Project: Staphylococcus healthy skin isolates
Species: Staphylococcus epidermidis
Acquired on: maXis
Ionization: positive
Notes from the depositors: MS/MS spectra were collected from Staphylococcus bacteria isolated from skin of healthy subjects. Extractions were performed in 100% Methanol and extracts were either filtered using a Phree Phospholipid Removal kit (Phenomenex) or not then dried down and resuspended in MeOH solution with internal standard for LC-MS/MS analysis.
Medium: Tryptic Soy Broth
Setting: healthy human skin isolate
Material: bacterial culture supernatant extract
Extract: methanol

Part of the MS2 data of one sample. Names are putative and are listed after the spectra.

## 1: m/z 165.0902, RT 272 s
79.0533 4 C6H7+ loss of C4H6O2
84.9387 2
97.9944 3
102.9613 2
105.0334 2 C7H5O+ loss of C3H8O
120.0889 2
121.1025 2 C9H13+ loss of CO2
123.0432 13 C7H7O2+ loss of C3H6
124.9913 2
125.9792 2
139.0119 2
147.0800 1 C10H11O+ loss of H2O
148.0825 2
165.0905 100 C10H13O2+ (precursor)
## 2: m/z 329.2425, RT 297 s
84.0298 10
84.0439 15 C4H6NO+
98.9886 11
109.0989 11
129.0662 54 C5H9N2O2+
130.0277 7
130.0500 100 C5H8NO3+
147.0790 18 C10H11O+
148.0751 8 C9H10NO+
183.1560 9
183.1734 19 C12H23O+
184.1634 6
200.1957 15
205.0868 8
213.1575 6 C11H21N2O2+
244.1049 11
244.1415 6
245.1049 7
275.1154 5
278.0967 6
284.1107 6
285.2249 5
295.2264 7
302.0774 8
305.0318 6
311.2324 13 C17H31N2O3+ loss of H2O
312.2154 24 C17H30NO4+ loss of NH3
329.2424 75 C17H33N2O4+ (precursor)
## 3: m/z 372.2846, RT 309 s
95.0863 1
97.1014 2
109.0998 2
113.0696 1
113.0765 1
114.0532 2
123.1172 2
132.0994 2
159.0748 34 C6H11N2O3+
160.0768 2
176.1049 2
179.1751 2
196.1998 1
197.1890 2
201.1651 1
214.2193 1
309.2380 1
311.2666 2
329.2553 1
329.2786 1
330.0506 1
337.2449 3
355.2574 100 C19H35N2O4+ loss of NH3
356.2594 26
357.2706 3
372.2883 8 C19H38N3O4+ (precursor)
## 4: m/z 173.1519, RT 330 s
81.0693 4 C6H9+ loss of C4H12O2
83.0862 6 C6H11+ loss of C4H10O2
89.0589 10
90.0599 3
101.0640 4
103.0749 21 C5H11O2+ loss of C5H10
118.0933 3
121.0951 4
132.0989 4
149.9372 3
173.1523 100 C10H21O2+ (precursor)
## 5: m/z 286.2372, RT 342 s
86.0971 21 C5H12N+
93.0651 10
103.0752 11 C5H11O2+
132.1019 100 C6H14NO2+
133.1019 30 C10H13+
150.1066 8
155.1425 7 C10H19O+
183.1748 10 C12H23O+
216.8575 7
240.2313 18 C15H30NO+ loss of CH2O2
248.2415 7
268.2185 10
286.2396 52 C16H32NO3+ (precursor)
## 6: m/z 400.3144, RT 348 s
113.0720 15 C5H9N2O+
115.0886 11
122.0941 5 C3H12N3O2+
159.0220 9
159.0752 58 C6H11N2O3+
176.1011 10 C6H14N3O3+
195.1356 5
200.8822 7
207.2006 5
220.0340 14
255.9805 12
317.9138 4
339.3055 7
340.2848 9 C20H38NO3+ loss of CH4N2O
365.2878 11
368.6600 2
383.1913 9
383.2857 100 C21H39N2O4+ loss of NH3
384.2499 6
384.2932 36
385.2878 3
386.9002 5
## 7: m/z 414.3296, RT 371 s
111.1174 2
113.0678 7
114.0540 4 C5H8NO2+
115.0941 3
119.0595 2
119.0883 3
132.0999 2
159.0771 29 C6H11N2O3+
160.0743 3
176.0689 2
187.0899 2
219.1080 2
239.2317 5
256.2596 3
351.2992 2
353.3089 2
353.3427 2
354.3194 3
357.1860 2
359.2983 2
369.0711 2
379.2914 2
396.3040 3
396.6860 3
397.2467 5
397.3021 100 C22H41N2O4+ loss of NH3
398.3054 24
399.3105 5
## 8: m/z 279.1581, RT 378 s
149.0231 100 C8H5O3+
150.0254 12
167.0356 2
201.0437 4
205.0865 15 C12H13O3+ loss of C4H10O
219.1045 16
223.1006 19
236.0054 9
245.2226 7
262.1140 4
275.0584 7
275.1501 22
## 9: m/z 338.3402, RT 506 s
95.0855 2 C7H11+
97.0625 1
97.1015 3 C7H13+
100.0771 1 C5H10NO+
109.0998 2 C8H13+
111.1160 2 C8H15+
121.1006 1 C9H13+
128.1086 1 C7H14NO+
135.1180 1 C10H15+
142.1227 1 C8H16NO+
149.1329 1 C11H17+
156.1302 1
163.1473 1 C12H19+
177.1627 1 C13H21+
184.1708 1 C11H22NO+
198.1839 1 C12H24NO+
212.2011 1 C13H26NO+
221.2254 1
226.2154 1 C14H28NO+
240.2288 1
254.2489 2 C16H32NO+ loss of C6H12
268.2656 1 C17H34NO+ loss of C5H10
282.2791 1 C18H36NO+ loss of C4H8
303.3020 4 C22H39+ loss of H2O + NH3
304.3108 1
321.3163 12 C22H41O+ loss of NH3
322.3221 2
338.3402 100 C22H44NO+ (precursor)

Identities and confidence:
1 (165.0902): C10H13O2+; most likely C10H12O2 as [M+H]+. No structure assigned. Estimated probability 0.95.
Ranked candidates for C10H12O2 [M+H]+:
13% 4-Isopropylbenzoic acid, CC(C)c1ccc(C(=O)O)cc1
9% Isopropyl benzoate, CC(C)OC(=O)c1ccccc1
7% Propyl benzoate, CCCOC(=O)c1ccccc1
71% something else
2 (329.2425): C17H33N2O4+; most likely C17H32N2O4 as [M+H]+. No structure assigned. Likely class: Carboxylic acids and derivatives. Estimated probability 0.91.
Ranked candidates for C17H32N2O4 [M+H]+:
30% 5-amino-2-(dodecanoylamino)-5-oxopentanoic acid, CCCCCCCCCCCC(=O)NC(CCC(N)=O)C(=O)O
4% 5-amino-4-(dodecanoylamino)-5-oxopentanoic acid, CCCCCCCCCCCC(=O)NC(CCC(=O)O)C(N)=O
66% something else
3 (372.2846): C19H38N3O4+; most likely C19H37N3O4 as [M+H]+. No structure assigned. Likely class: Carboxylic acids and derivatives. Estimated probability 0.97.
4 (173.1519): C10H21O2+; most likely C10H20O2 as [M+H]+. No structure assigned. Likely class: Fatty Acyls. Estimated probability 0.95.
Ranked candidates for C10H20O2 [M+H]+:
29% Capric acid, CCCCCCCCCC(=O)O
18% Methyl nonanoate, CCCCCCCCC(=O)OC
6% Ethyl octanoate, CCCCCCCC(=O)OCC
47% something else
5 (286.2372): C16H32NO3+; most likely C16H31NO3 as [M+H]+. No structure assigned. Likely class: Carboxylic acids and derivatives.
6 (400.3144): C21H42N3O4+; most likely C21H41N3O4 as [M+H]+. No structure assigned. Likely class: Carboxylic acids and derivatives. Estimated probability 0.95.
Ranked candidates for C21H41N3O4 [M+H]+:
9% Citrulline-C15:0, CCCCCCCCCCCCCCC(=O)NC(CCCNC(N)=O)C(=O)O (in silico)
91% something else
7 (414.3296): C22H44N3O4+; most likely C22H43N3O4 as [M+H]+. No structure assigned. Likely class: Carboxylic acids and derivatives. Estimated probability 0.95.
Ranked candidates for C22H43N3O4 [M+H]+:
17% Citrulline-C16:0, CCCCCCCCCCCCCCCC(=O)NC(CCCNC(N)=O)C(=O)O (in silico)
83% something else
8 (279.1581): C16H23O4+; most likely C16H22O4 as [M+H]+. No structure assigned. Likely class: Benzene and substituted derivatives. Estimated probability 0.92.
Ranked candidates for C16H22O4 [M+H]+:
39% Dibutyl phthalate, CCCCOC(=O)c1ccccc1C(=O)OCCCC
5% Dibutyl terephthalate, CCCCOC(=O)c1ccc(C(=O)OCCCC)cc1
4% Diisobutyl phthalate, CC(C)COC(=O)c1ccccc1C(=O)OCC(C)C
52% something else
9 (338.3402): C22H43NO, seen as [M+H]+: FA 22:1 amide. Class: fatty acid amide.
